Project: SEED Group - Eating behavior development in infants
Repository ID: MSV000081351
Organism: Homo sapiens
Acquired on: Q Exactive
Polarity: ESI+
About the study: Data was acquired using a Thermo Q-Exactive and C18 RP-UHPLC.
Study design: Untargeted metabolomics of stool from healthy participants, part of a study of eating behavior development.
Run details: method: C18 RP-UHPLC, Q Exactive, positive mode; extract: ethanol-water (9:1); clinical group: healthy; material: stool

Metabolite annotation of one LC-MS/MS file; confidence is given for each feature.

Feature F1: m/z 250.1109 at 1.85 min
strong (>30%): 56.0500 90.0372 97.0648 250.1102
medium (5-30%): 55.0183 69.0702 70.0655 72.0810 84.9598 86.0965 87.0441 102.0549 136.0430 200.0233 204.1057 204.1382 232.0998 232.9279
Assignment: Likely formula C10H19NO4S ([M+H]+, ion C10H20NO4S+). Likely class: Carboxylic acids and derivatives.
Structure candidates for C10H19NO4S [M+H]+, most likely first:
  6-(3-amino-3-carboxypropyl)sulfanylhexanoic acid, NC(CCSCCCCCC(=O)O)C(=O)O (0.17)
  other (0.83)

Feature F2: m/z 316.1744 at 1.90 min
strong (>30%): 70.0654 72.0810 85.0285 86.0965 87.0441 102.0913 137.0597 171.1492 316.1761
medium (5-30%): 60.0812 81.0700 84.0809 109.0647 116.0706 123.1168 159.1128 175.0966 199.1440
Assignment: Level 3: CAR 8:2;O2 | C15H25NO6 | [M+H]+.

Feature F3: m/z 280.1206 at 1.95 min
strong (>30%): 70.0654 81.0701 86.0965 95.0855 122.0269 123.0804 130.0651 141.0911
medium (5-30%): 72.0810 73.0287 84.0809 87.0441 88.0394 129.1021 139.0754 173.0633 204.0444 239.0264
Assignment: Likely formula C11H21NO5S ([M+H]+, ion C11H22NO5S+).
Structure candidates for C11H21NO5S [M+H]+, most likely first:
  CCCC(O)CC(CC(=O)O)SCC(N)C(=O)O (in silico) (0.08)
  CCCCC(O)C(CC(=O)O)SCC(N)C(=O)O (in silico) (0.03)
  other (0.89)

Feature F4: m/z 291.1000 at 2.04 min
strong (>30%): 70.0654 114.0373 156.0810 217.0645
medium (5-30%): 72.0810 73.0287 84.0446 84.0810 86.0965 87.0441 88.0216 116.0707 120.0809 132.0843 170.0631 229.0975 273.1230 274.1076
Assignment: Likely formula C11H18N2O5S ([M+H]+, ion C11H19N2O5S+).

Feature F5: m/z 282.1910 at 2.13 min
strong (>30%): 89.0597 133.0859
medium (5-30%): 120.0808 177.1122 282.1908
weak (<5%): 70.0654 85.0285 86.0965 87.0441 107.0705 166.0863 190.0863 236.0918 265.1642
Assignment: Main product ions: 177.1122 C8H17O4+, 89.0597 C4H9O2+, 87.0441 C4H7O2+, 85.0285 C4H5O2+. The ion is C12H28NO6+.

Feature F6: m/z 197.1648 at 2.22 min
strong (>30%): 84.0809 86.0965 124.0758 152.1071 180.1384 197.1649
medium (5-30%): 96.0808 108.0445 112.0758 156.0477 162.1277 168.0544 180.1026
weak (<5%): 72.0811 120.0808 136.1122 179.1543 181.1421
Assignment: The ion is C11H21N2O+.

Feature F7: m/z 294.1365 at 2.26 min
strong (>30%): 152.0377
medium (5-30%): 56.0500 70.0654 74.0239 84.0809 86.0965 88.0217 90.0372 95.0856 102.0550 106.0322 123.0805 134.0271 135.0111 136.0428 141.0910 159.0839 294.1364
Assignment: Likely formula C12H23NO5S ([M+H]+, ion C12H24NO5S+).

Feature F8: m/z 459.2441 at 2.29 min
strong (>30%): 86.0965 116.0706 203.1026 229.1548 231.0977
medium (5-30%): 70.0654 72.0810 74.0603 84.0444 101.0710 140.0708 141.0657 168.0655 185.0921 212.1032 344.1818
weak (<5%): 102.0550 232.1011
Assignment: Likely formula C20H34N4O8 ([M+H]+, ion C20H35N4O8+).
Structure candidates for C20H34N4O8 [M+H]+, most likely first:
  CCC(C)C(NC(=O)C(CCC(=O)O)NC(=O)C(N)C(C)O)C(=O)N1CCCC1C(=O)O (in silico) (0.06)
  CC(C)CC(NC(=O)C(CCC(=O)O)NC(=O)C(N)C(C)O)C(=O)N1CCCC1C(=O)O (in silico) (0.06)
  other (0.88)

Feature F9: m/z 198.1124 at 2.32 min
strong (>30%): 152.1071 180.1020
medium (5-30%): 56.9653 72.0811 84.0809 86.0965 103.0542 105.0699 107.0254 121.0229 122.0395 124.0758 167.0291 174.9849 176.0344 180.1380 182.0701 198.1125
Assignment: The ion is C10H16NO3+.

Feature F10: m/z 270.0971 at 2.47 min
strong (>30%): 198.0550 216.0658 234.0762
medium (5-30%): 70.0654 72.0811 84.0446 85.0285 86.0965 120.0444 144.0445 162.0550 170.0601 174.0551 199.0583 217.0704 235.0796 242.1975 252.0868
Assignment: Fragment formulas: 234.0762 C12H12NO4+, 216.0658 C12H10NO3+, 198.0550 C12H8NO2+, 170.0601 C11H8NO+, 162.0550 C9H8NO2+, 144.0445 C9H6NO+. Likely formula C12H15NO6 ([M+H]+, ion C12H16NO6+).
Structure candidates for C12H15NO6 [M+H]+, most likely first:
  2-(2,3,4,5-tetrahydroxypent-1-enylamino)benzoic acid, O=C(O)c1ccccc1NC=C(O)C(O)C(O)CO (0.48)
  2-[(2,3,4-trihydroxyoxolan-2-yl)methylamino]benzoic acid, O=C(O)c1ccccc1NCC1(O)OCC(O)C1O (0.13)
  Nc1c(C(=O)O)cccc1C1OC(CO)C(O)C1O (0.06)
  O=C(O)c1ccccc1NC1OC(CO)C(O)C1O (0.04)
  2-[(3,4,5-trihydroxyoxan-2-yl)amino]benzoic acid, O=C(O)c1ccccc1NC1OCC(O)C(O)C1O (0.04)
  other (0.25)

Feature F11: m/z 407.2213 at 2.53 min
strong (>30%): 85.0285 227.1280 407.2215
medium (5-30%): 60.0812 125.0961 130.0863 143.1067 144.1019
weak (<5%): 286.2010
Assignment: Likely formula C18H34N2O6S ([M+H]+, ion C18H35N2O6S+).
Structure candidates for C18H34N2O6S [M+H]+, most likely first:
  CCCCCC(CC(=O)OC(CC(=O)[O-])C[N+](C)(C)C)SCC(N)C(=O)O (in silico) (0.19)
  other (0.81)

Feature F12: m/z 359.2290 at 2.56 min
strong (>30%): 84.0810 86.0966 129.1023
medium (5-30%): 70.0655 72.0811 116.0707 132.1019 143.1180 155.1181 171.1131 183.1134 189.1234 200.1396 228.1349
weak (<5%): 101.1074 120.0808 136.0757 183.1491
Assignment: Assigned ions: 200.1396 C9H18N3O2+, 189.1234 C8H17N2O3+, 143.1180 C7H15N2O+, 129.1023 C6H13N2O+, 86.0966 C5H12N+, 84.0810 C5H10N+. Likely formula C16H30N4O5 ([M+H]+, ion C16H31N4O5+).

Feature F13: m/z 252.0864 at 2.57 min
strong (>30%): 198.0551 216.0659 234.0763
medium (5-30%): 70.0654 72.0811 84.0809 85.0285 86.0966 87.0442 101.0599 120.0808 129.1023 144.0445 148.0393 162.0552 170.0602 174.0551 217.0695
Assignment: Fragments: 234.0763 C12H12NO4+, 216.0659 C12H10NO3+, 198.0551 C12H8NO2+, 170.0602 C11H8NO+, 144.0445 C9H6NO+, 84.0809 C5H10N+. The ion is C12H14NO5+.
Structure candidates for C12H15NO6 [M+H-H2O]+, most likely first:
  2-(2,3,4,5-tetrahydroxypent-1-enylamino)benzoic acid, O=C(O)c1ccccc1NC=C(O)C(O)C(O)CO (0.47)
  other (0.53)

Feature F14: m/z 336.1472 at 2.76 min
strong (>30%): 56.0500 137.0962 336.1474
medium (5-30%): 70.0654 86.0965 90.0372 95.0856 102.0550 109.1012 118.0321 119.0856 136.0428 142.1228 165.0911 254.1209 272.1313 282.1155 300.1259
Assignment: Tentative composition C14H26NO6S+. Likely class: Carboxylic acids and derivatives.

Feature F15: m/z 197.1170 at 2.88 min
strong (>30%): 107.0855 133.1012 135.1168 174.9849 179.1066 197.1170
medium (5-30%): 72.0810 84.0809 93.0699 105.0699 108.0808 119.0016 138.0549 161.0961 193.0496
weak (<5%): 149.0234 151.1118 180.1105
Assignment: Tentative: Loliolide (C11H16O3, [M+H]+), CC1(C)CC(O)CC2(C)OC(=O)C=C12, or a close isomer.

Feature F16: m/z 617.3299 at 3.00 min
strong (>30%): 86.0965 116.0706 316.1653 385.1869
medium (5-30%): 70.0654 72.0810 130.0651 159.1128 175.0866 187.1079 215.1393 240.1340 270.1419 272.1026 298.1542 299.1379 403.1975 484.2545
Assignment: Likely formula C30H44N6O8 ([M+H]+, ion C30H45N6O8+). Likely class: Carboxylic acids and derivatives.

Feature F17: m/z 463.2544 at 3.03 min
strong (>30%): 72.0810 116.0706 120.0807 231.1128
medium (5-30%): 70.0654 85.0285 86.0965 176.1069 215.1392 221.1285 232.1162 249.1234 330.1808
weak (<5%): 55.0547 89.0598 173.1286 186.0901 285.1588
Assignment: Likely formula C23H34N4O6 ([M+H]+, ion C23H35N4O6+).
Structure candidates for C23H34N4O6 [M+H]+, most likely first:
  CC(C)C(NC(=O)C(NC(=O)C(N)Cc1ccccc1)C(C)O)C(=O)N1CCCC1C(=O)O (in silico) (0.15)
  other (0.85)

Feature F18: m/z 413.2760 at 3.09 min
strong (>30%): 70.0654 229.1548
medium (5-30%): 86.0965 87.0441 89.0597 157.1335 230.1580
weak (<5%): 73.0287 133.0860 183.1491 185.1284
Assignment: Likely formula C20H36N4O5 ([M+H]+, ion C20H37N4O5+). Likely class: Polypeptides.

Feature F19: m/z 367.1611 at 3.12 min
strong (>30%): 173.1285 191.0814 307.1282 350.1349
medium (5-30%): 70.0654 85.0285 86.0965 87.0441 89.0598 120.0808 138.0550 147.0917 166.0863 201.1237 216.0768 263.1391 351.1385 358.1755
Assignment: The ion is C16H23N4O6+.

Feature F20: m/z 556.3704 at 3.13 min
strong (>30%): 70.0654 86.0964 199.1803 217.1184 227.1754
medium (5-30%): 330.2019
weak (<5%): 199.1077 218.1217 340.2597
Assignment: Fragments: 217.1184 C9H17N2O4+, 86.0964 C5H12N+, 70.0654 C4H8N+. Likely formula C27H49N5O7 ([M+H]+, ion C27H50N5O7+).

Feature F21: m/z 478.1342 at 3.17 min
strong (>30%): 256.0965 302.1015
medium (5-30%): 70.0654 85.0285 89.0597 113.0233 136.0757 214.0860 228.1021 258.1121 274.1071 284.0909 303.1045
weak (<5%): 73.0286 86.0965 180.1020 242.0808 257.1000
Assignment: Fragments: 302.1015 C16H16NO5+, 284.0909 C16H14NO4+, 256.0965 C15H14NO3+, 228.1021 C14H14NO2+, 136.0757 C8H10NO+, 85.0285 C4H5O2+. The ion is C22H24NO11+.

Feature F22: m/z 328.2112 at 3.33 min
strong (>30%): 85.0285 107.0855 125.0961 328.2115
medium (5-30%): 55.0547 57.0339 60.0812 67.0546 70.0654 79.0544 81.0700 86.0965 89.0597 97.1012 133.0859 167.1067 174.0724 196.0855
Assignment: CAR 10:2;O, C17H29NO5, [M+H]+; acylcarnitine by its class-specific fragments. The places of the oxygens and of any double bond are not determined.

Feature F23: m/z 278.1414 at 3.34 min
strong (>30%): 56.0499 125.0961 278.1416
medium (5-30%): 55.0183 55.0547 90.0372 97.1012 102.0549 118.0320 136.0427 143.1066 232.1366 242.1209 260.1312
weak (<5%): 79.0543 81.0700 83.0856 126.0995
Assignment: The ion is C12H24NO4S+.

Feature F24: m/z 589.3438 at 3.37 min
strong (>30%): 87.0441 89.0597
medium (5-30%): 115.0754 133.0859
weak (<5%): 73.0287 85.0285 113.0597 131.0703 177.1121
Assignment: Main product ions: 115.0754 C6H11O2+, 89.0597 C4H9O2+, 87.0441 C4H7O2+. The ion is C26H53O14+.

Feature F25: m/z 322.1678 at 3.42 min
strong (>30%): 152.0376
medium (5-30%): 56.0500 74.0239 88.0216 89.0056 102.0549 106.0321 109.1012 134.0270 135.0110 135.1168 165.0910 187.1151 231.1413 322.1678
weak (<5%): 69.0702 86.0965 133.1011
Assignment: Tentative composition C14H28NO5S+.

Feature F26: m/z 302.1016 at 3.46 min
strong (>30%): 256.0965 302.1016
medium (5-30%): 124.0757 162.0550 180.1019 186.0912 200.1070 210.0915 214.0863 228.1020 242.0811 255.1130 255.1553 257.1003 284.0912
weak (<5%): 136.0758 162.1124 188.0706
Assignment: Tentative composition C16H16NO5+.

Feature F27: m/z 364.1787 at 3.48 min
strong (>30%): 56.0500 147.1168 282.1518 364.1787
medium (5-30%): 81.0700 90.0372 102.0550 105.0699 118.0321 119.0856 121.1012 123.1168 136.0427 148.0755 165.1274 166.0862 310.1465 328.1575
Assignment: Fragments: 328.1575 C16H26NO4S+, 310.1465 C16H24NO3S+, 282.1518 C15H24NO2S+, 165.1274 C11H17O+, 147.1168 C11H15+, 56.0500 C3H6N+. Tentative composition C16H30NO6S+.

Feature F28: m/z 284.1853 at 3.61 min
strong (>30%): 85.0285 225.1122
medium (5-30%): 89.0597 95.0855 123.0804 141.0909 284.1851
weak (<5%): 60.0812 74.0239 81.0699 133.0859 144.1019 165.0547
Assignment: Peaks explained: 225.1122 C12H17O4+, 123.0804 C8H11O+, 85.0285 C4H5O2+. Level 3: CAR 8:2 | C15H25NO4 | [M+H]+.

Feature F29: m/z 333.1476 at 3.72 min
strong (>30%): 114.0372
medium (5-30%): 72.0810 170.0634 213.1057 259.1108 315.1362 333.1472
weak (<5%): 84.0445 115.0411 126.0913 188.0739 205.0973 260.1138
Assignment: Likely formula C14H24N2O5S ([M+H]+, ion C14H25N2O5S+).
